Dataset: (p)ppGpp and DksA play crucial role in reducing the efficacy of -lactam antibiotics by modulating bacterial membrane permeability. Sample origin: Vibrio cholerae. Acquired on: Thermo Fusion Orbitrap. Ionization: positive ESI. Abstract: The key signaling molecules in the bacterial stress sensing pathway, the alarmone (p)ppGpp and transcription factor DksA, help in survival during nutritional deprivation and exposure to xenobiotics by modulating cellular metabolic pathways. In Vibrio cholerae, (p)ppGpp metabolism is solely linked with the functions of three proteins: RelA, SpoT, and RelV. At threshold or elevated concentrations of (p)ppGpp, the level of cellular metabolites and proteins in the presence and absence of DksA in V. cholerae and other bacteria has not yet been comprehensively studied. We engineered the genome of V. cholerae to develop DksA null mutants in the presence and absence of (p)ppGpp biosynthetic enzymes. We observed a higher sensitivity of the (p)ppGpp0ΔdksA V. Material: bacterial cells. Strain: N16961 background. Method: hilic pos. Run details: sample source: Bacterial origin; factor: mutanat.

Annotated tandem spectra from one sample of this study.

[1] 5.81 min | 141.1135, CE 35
141.114	999	precursor
112.087	477	C5H10N3+ (CH3N lost)
85.076	445	C4H9N2+ (C2H4N2 lost)
58.065	237	C3H8N+ (C3H5N3 lost)
98.072	163	C4H8N3+ (C2H5N lost)
71.061	91	C3H7N2+ (C3H6N2 lost)
62.917	75
117.920	55
116.917	53
Result: [M+H]+, C6H12N4, C1N2CN3CN1CN(C2)C3, Methenamine [level 2]. Belongs to Organoheterocyclic compounds > Triazinanes.

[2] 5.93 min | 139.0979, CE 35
81.045	999	C4H5N2+ (C2H6N2 lost)
122.072	314	C6H8N3+ (NH3 lost)
139.098	308	precursor
54.034	132	C3H4N+ (C3H7N3 lost)
69.034	68
121.040	67
Result: Ion formula C6H11N4+; adduct and structure open. Class: Diazines. (p = 1.00)

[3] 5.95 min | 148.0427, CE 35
74.006	999	C2H4NS+ (C3H6O2 lost)
148.043	292	precursor
120.012	257	C3H6NO2S+ (C2H4 lost)
84.045	194	C4H6NO+ (CH4OS lost)
88.022	126	C3H6NS+ (C2H4O2 lost)
102.001	62	C3H4NOS+ (C2H6O lost)
95.032	48
Result: Ion formula C5H10NO2S+; adduct and structure open. Class: Carboxylic acids and derivatives. (p = 0.99)

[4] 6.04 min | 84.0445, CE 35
84.045	999	precursor
56.050	608	C3H6N+ (CO lost)
Result: Ion formula C4H6NO+; adduct and structure open. May be an in-source fragment. (p = 0.98)

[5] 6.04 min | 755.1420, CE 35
204.087	999	C8H14NO5+
138.056	677	C7H8NO2+
186.077	373	C8H12NO4+
168.066	253	C8H10NO3+
144.066	198	C6H10NO3+
97.029	173	C5H5O2+
126.056	118	C6H8NO2+
405.011	85
148.061	75	C5H10NO4+
98.061	41	C5H8NO+
96.045	40	C5H6NO+
Result: Formula C22H34N4O23S ([M+H]+), rings plus double bonds: 8. No structure assigned.

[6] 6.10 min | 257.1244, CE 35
110.072	999	C5H8N3+ (C5H9NO4 lost)
239.115	126	C10H15N4O3+ (H2O lost)
93.045	109	C5H5N2+ (C5H12N2O4 lost)
83.061	100	C4H7N2+ (C6H10N2O4 lost)
156.077	64	C6H10N3O2+ (C4H7NO2 lost)
Result: C10H17N4O4+; most likely C10H16N4O4 as [M+H]+. No structure assigned. Class: Carboxylic acids and derivatives. (p = 0.99).
Structure candidates for C10H16N4O4 [M+H]+, most likely first: Histidylthreonine, CC(O)C(NC(=O)C(N)Cc1c[nH]cn1)C(=O)O 42%; Thr-His, CC(O)C(N)C(=O)NC(Cc1cnc[nH]1)C(=O)O 7%; other 51%

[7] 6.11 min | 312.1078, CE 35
312.109	999	precursor
250.072	313	C12H12NO5+ (C2H6O2 lost)
222.077	159	C11H12NO4+ (C3H6O3 lost)
176.071	130	C10H10NO2+ (C4H8O5 lost)
268.083	56	C12H14NO6+ (C2H4O lost)
204.066	47	C11H10NO3+ (C3H8O4 lost)
130.065	40	C9H8N+ (C5H10O7 lost)
109.127	34
131.074	33	C9H9N+•
144.874	33
237.301	30
272.824	29
107.951	26
Result: Best ion formula, uncertain: C14H18NO7+. (p = 0.81).
Structure candidates for C14H17NO7 [M+H]+, most likely first: C=C(C(=O)OCC)C(O)c1cc(OC)c(OC)cc1[N+](=O)[O-] 17%; C=C(C(=O)OCC)C(O)c1ccc(OC)c(OC)c1[N+](=O)[O-] 11%; COC(=O)C1=C(OC)N2CCCC23C(=O)COC13C(=O)OC 8%; other 64%

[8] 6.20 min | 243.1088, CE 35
110.072	999	C5H8N3+ (C4H7NO4 lost)
109.029	807	C6H5O2+ (C3H10N4O2 lost)
81.034	282	C5H5O+ (C4H10N4O3 lost)
225.099	139	C9H13N4O3+ (H2O lost)
83.061	118	C4H7N2+ (C5H8N2O4 lost)
149.991	95
150.001	86
199.778	71
149.971	70
149.962	68
117.040	61
96.893	60
Result: Ion formula C9H15N4O4+; adduct and structure open. (p = 1.00)

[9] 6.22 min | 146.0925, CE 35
87.044	999	C4H7O2+ (*CCCC(=O)O)
86.060	877	C4H8NO+ (CH4N2O lost)
146.093	873	precursor
72.081	251	C4H10N+ (CH2N2O2 lost)
104.071	243	C4H10NO2+ (CH2N2 lost)
69.034	223	C4H5O+ (CH7N3O lost)
84.045	202
60.056	198
128.082	149	C5H10N3O+ (H2O lost)
111.055	105	C5H7N2O+ (H2O + NH3 lost)
90.862	81
Result: Level 2: 4-guanidinobutanoic acid | C5H11N3O2 | [M+H]+ | NC(N)=NCCCC(=O)O

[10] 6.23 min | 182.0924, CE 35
109.077	999	C6H9N2+ (C2H3NO2 lost)
95.061	532	C5H7N2+ (C3H5NO2 lost)
182.093	406	precursor
136.088	377	C7H10N3+ (CH2O2 lost)
68.050	109	C4H6N+ (C4H6N2O2 lost)
82.066	71	C5H8N+ (C3H4N2O2 lost)
78.908	65
154.936	61
Result: C8H12N3O2+; most likely C8H11N3O2 as [M+H]+. No structure assigned. Class: Carboxylic acids and derivatives. (p = 0.98).
Structure candidates for C8H11N3O2 [M+H]+, most likely first: CC1NC(C(=O)O)Cc2[nH]cnc21 36%; CC1(C(=O)O)Cc2nc[nH]c2CN1 10%; CC1(C(=O)O)NCCc2[nH]cnc21 4%; Cn1cnc2c1CC(C(=O)O)NC2 3%; other 47%

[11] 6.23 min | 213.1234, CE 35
70.065	999	C4H8N+ (C6H9NO3 lost)
97.029	514	C5H5O2+ (C5H12N2O lost)
98.985	413
213.124	166	precursor
69.034	120	C4H5O+ (C6H12N2O2 lost)
116.071	119	C5H10NO2+ (C5H7NO lost)
110.072	102
58.065	76	C3H8N+ (C7H9NO3 lost)
112.112	44	C7H14N+ (C3H3NO3 lost)
140.143	42
Result: C10H17N2O3+; most likely C10H16N2O3 as [M+H]+. No structure assigned. Class: Carboxylic acids and derivatives. (p = 0.97).
Structure candidates for C10H16N2O3 [M+H]+, most likely first: Pro-Pro, O=C(O)C1CCCN1C(=O)C1CCCN1 50%; other 50%

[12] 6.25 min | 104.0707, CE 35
87.045	999	C4H7O2+ (NH3 lost)
69.034	455	C4H5O+ (H2O + NH3 lost)
86.060	243	C4H8NO+ (H2O lost)
104.071	64	precursor
68.050	43	C4H6N+ (2 H2O lost)
Result: C4H10NO2+; most likely C4H9NO2 as [M+H]+. No structure assigned. (p = 0.95).
Structure candidates for C4H9NO2 [M+H]+, most likely first: gamma-Aminobutyric acid, NCCCC(=O)O 37%; other 63%

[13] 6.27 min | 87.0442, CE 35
69.034	999	C4H5O+ (H2O lost)
87.044	945	precursor
84.873	181
Result: Ion formula C4H7O2+; adduct and structure open. This ion alone may not settle the call. (p = 0.92)

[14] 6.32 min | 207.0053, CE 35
109.029	999	C6H5O2+ (H3PO4 lost)
81.034	715	C5H5O+ (CH3O5P lost)
53.039	284	C4H5+ (C2H3O6P lost)
98.984	151	H4O4P+ (C6H4O2 lost)
59.903	69
99.044	64	C5H7O2+ (CHO4P lost)
86.954	58
Result: Ion formula C6H8O6P+; adduct and structure open. (p = 1.00)

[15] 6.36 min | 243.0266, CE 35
98.985	999	H4O4P+ (C6H8O4 lost)
109.029	495	C6H5O2+ (H7O6P lost)
127.039	295	C6H7O3+ (H5O5P lost)
81.034	208	C5H5O+ (CH7O7P lost)
69.034	191	C4H5O+ (C2H7O7P lost)
85.029	188	C4H5O2+ (C2H7O6P lost)
99.044	61	C5H7O2+ (CH5O6P lost)
97.029	47	C5H5O2+ (CH7O6P lost)
53.039	45	C4H5+ (C2H7O8P lost)
Result: Ion formula C6H12O8P+; adduct and structure open. Class: Organooxygen compounds. (p = 1.00)

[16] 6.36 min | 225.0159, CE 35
127.039	999	C6H7O3+ (H3PO4 lost)
109.029	449	C6H5O2+ (H5O5P lost)
69.034	350	C4H5O+ (C2H5O6P lost)
98.985	332	H4O4P+ (C6H6O3 lost)
81.034	275	C5H5O+ (CH5O6P lost)
99.045	150	C5H7O2+ (CH3O5P lost)
53.039	107	C4H5+ (C2H5O7P lost)
85.029	96	C4H5O2+ (C2H5O5P lost)
71.049	52	C4H7O+ (C2H3O6P lost)
83.013	46	C4H3O2+ (C2H7O5P lost)
Result: Ion formula C6H10O7P+; adduct and structure open. (p = 1.00)

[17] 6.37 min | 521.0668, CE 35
98.985	999	H4O4P+
243.027	476	C6H12O8P+
127.039	410	C6H7O3+
109.029	272	C6H5O2+
207.006	178	C6H8O6P+
225.017	153	C6H10O7P+
85.029	112	C4H5O2+
261.038	81	C6H14O9P+
145.050	47	C6H9O4+
Result: Ion formula C12H27O18P2+; adduct and structure open. Class: Organooxygen compounds. (p = 0.99)

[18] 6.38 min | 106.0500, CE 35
60.045	999	C2H6NO+ (CH2O2 lost)
88.040	80	C3H6NO2+ (H2O lost)
Result: C3H8NO3+; most likely C3H7NO3 as [M+H]+. No structure assigned. (p = 0.94).
Structure candidates for C3H7NO3 [M+H]+, most likely first: SERINE, NC(CO)C(=O)O 43%; Isoserine, NCC(O)C(=O)O 4%; other 53%

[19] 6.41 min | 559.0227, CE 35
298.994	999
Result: Ion formula C12H26KO18P2+; adduct and structure open. This ion alone may not settle the call. (p = 0.97)

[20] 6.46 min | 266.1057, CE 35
266.107	999	precursor
133.032	718	C5H9O2S+ (C5H11NO3 lost)
220.101	615	C9H18NO3S+ (CH2O2 lost)
61.011	614	C2H5S+
127.039	477	C6H7O3+ (C4H13NO2S lost)
117.055	345	C5H9O3+ (C5H11NO2S lost)
172.097	334	C8H14NO3+ (C2H6O2S lost)
69.034	251	C4H5O+ (C6H15NO4S lost)
109.029	177	C6H5O2+ (C4H15NO3S lost)
99.044	172	C5H7O2+ (C5H13NO3S lost)
98.985	171
87.027	165	C4H7S+ (C6H13NO5 lost)
192.069	122	C7H14NO3S+ (C3H6O2 lost)
56.050	114	C3H6N+
116.071	107	C5H10NO2+ (C5H10O3S lost)
150.059	103	C5H12NO2S+ (C5H8O3 lost)
189.134	98
89.042	90	C4H9S+ (C6H11NO5 lost)
81.034	81	C5H5O+ (C5H15NO4S lost)
99.968	80
101.042	78	C5H9S+ (C5H11NO5 lost)
93.860	78
Result: C10H20NO5S+; most likely C10H19NO5S as [M+H]+. No structure assigned. Class: Carboxylic acids and derivatives. (p = 0.95)

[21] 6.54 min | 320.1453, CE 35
128.071	999	C6H10NO2+ (C6H12N2O5 lost)
191.103	459	C7H15N2O4+ (C5H7NO3 lost)
82.065	190	C5H8N+
84.045	185	C4H6NO+
173.093	167	C7H13N2O3+ (C5H9NO4 lost)
84.081	63	C5H10N+
174.076	60	C7H12NO4+ (C5H10N2O3 lost)
302.136	49	C12H20N3O6+ (H2O lost)
320.147	43	precursor
Result: Ion formula C12H22N3O7+; adduct and structure open. (p = 1.00)

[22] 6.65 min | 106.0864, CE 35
70.066	999	C4H8N+ (2 H2O lost)
88.076	787	C4H10NO+ (H2O lost)
106.087	655	precursor
60.045	41	C2H6NO+ (C2H6O lost)
Result: C4H11NO2, seen as [M+H]+; assigned to Diethanolamine, OCCNCCO. Class: Organonitrogen compounds. (p = 0.92).
Structure candidates for C4H11NO2 [M+H]+, most likely first: Diethanolamine, OCCNCCO 92%; other 8%
